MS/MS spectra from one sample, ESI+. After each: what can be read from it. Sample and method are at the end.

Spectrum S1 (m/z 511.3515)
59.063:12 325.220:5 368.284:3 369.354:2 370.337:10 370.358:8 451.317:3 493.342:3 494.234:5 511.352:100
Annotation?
Unassigned. Elutes at 196 s.

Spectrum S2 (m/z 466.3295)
155.009:2 294.315:47[C20H40N+] 312.326:25[C20H42NO+] 392.292:6[C20H43NO4P+] 423.288:3[C21H44O6P+] 448.319:24[C23H47NO5P+] 466.329:100[C23H49NO6P+ precursor]
Which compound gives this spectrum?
Ion C23H49NO6P+, likely [M+H]+ of C23H48NO6P; structure open. Likely class: Glycerophospholipids. Estimated probability 0.98. Elutes at 174 s.

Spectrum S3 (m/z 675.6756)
303.305:5[C22H39+] 321.315:9[C22H41O+] 338.342:100[C22H44NO+] 675.676:48[C44H87N2O2+ precursor]
Identity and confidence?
Composition C44H87N2O2+; not identified further. Estimated probability 0.98. Elutes at 274 s.

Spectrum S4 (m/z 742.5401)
268.977:9 269.217:5 269.977:6 287.234:5 341.308:12[C24H39N+•] 421.273:8 627.536:98 725.403:5 725.511:25[C41H74O8P+] 742.541:100[C41H77NO8P+ precursor]
Annotation?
Composition C41H77NO8P+; not identified further. Estimated probability 0.95. Elutes at 269 s.

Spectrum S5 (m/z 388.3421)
57.072:2 71.087:3 101.060:9[C5H9O2+] 111.044:17[C6H7O2+] 129.054:53[C6H9O3+] 147.064:16[C6H11O4+] 241.180:16 259.189:25[C14H27O4+] 371.316:100[C22H43O4+] 388.340:14[C22H46NO4+ precursor]
What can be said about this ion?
Composition C22H46NO4+; not identified further. Likely class: Fatty Acyls. Estimated probability 1.00. Elutes at 252 s.

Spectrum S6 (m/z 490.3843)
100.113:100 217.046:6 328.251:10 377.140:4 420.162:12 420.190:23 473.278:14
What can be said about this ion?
No confident match or formula. Elutes at 309 s.

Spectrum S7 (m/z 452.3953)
89.060:14 133.085:24 151.096:3 177.111:6 195.122:3 239.148:100[C10H23O6+] 435.367:54[C24H51O6+] 452.394:91[C24H54NO6+ precursor]
What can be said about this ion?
Ion C24H54NO6+, likely [M+NH4]+ of C24H50O6; structure open. Likely class: Organooxygen compounds. Estimated probability 0.98. Elutes at 156 s.
Chance of each structure for C24H50O6 [M+NH4]+: CCCCCCCCCCCCCCOCCOCCOCCOCCOCCO, p=0.43; CCCCCCCCCCCCC(C)OCCOCCOCCOCCOCCO (in silico), p=0.05; not listed, p=0.52

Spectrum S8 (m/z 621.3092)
215.143:6[C15H19O+] 223.052:11[C11H12O3P+] 271.206:14[C19H27O+] 279.115:15[C15H20O3P+] 335.178:19 433.155:8[C19H31O7P2+] 453.123:20[C21H27O7P2+] 509.185:46[C25H35O7P2+] 565.247:39[C29H43O7P2+] 621.310:100[C33H51O7P2+ precursor]
Best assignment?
Ion C33H51O7P2+, likely [M+H]+ of C33H50O7P2; structure open. Likely class: Benzene and substituted derivatives. Estimated probability 0.96. Elutes at 286 s.
Chance of each structure for C33H50O7P2 [M+H]+: CC(C)(C)c1ccc(OP2OCC3(CO2)COP(=O)(Oc2ccc(C(C)(C)C)cc2C(C)(C)C)OC3)c(C(C)(C)C)c1, p=0.30; CC(C)(C)c1ccc(OP2(=O)OCC3(CO2)COP(=O)(c2ccc(C(C)(C)C)cc2C(C)(C)C)OC3)c(C(C)(C)C)c1 (in silico), p=0.04; not listed, p=0.66

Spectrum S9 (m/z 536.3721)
281.043:2 364.357:3[C24H46NO+] 395.352:75[C25H47O3+] 518.361:10[C27H53NO6P+] 536.371:100[C27H55NO7P+ precursor]
Which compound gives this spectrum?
[M+H]+ of LPE 22:1, C27H54NO7P (rule-based lipid annotation). Elutes at 211 s.

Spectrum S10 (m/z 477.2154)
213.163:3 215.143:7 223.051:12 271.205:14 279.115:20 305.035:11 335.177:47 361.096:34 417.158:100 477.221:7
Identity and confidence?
No annotation. Elutes at 279 s.

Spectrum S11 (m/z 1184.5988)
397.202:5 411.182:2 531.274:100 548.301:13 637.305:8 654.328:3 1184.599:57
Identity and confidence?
Unknown. Elutes at 160 s.

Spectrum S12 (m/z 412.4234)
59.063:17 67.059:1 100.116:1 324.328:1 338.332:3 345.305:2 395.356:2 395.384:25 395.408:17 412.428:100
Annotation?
Unknown. Elutes at 304 s.

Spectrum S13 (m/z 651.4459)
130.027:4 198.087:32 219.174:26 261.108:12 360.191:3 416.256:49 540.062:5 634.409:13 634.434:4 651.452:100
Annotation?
Not annotated. Elutes at 269 s.

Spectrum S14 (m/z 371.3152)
59.062:9 71.087:6 101.060:17[C5H9O2+] 111.043:29[C6H7O2+] 129.054:93[C6H9O3+] 147.065:27[C6H11O4+] 241.178:22[C14H25O3+] 259.189:31[C14H27O4+] 268.983:8 371.315:100[C22H43O4+ precursor]
What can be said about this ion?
[M+H]+ of C22H42O4. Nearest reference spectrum Di(2-ethylhexyl) adipate, CCCCC(CC)COC(=O)CCCCC(=O)OCC(CC)CCCC; the fit is partial, so an isomer is as likely. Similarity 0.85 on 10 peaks. Elutes at 255 s.

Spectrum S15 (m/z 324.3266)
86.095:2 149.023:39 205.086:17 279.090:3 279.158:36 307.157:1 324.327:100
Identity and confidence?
Unassigned. Elutes at 250 s.

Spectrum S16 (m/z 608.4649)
104.107:4[C5H14NO+] 125.000:1 184.073:16[C5H15NO4P+] 258.111:1 425.398:1[C27H53O3+] 590.455:13[C32H65NO6P+] 606.532:1 608.464:100[C32H67NO7P+ precursor]
What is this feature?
lysophosphatidylcholine; LPC 24:0; C32H66NO7P; [M+H]+. Elutes at 317 s.

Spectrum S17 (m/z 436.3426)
113.133:2 149.022:43[C8H5O3+] 167.033:8[C8H7O4+] 261.148:3 279.160:8[C16H23O4+] 377.122:2 391.285:51[C24H39O4+] 419.315:2 419.364:3 436.341:100[C26H46NO4+ precursor]
Best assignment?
Ion C26H46NO4+, likely [M+NH4]+ of C26H42O4; structure open. Likely class: Benzene and substituted derivatives. Estimated probability 0.94. Elutes at 205 s.

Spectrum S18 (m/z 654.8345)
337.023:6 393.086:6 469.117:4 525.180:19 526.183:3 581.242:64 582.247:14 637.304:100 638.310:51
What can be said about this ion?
Not annotated. Elutes at 162 s.

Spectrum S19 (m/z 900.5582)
623.506:100[C34H71O9+] 883.535:18[C47H80O13P+] 900.562:36[C47H83NO13P+ precursor]
Annotation?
Ion C47H83NO13P+, likely [M+NH4]+ of C47H79O13P; structure open. Estimated probability 1.00. Elutes at 310 s.

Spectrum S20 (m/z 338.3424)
57.072:3 69.071:5 83.086:4[C6H11+] 97.101:4[C7H13+] 121.101:3[C9H13+] 135.116:4[C10H15+] 149.132:4[C11H17+] 303.305:17[C22H39+] 321.315:28[C22H41O+] 338.342:100[C22H44NO+ precursor]
Best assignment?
Lipid FA 22:1 amide (C22H43NO, [M+H]+), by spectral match. The chain is known only by its carbons and double bonds. Elutes at 275 s.

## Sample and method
Sample: run type: pooled QC
Dataset: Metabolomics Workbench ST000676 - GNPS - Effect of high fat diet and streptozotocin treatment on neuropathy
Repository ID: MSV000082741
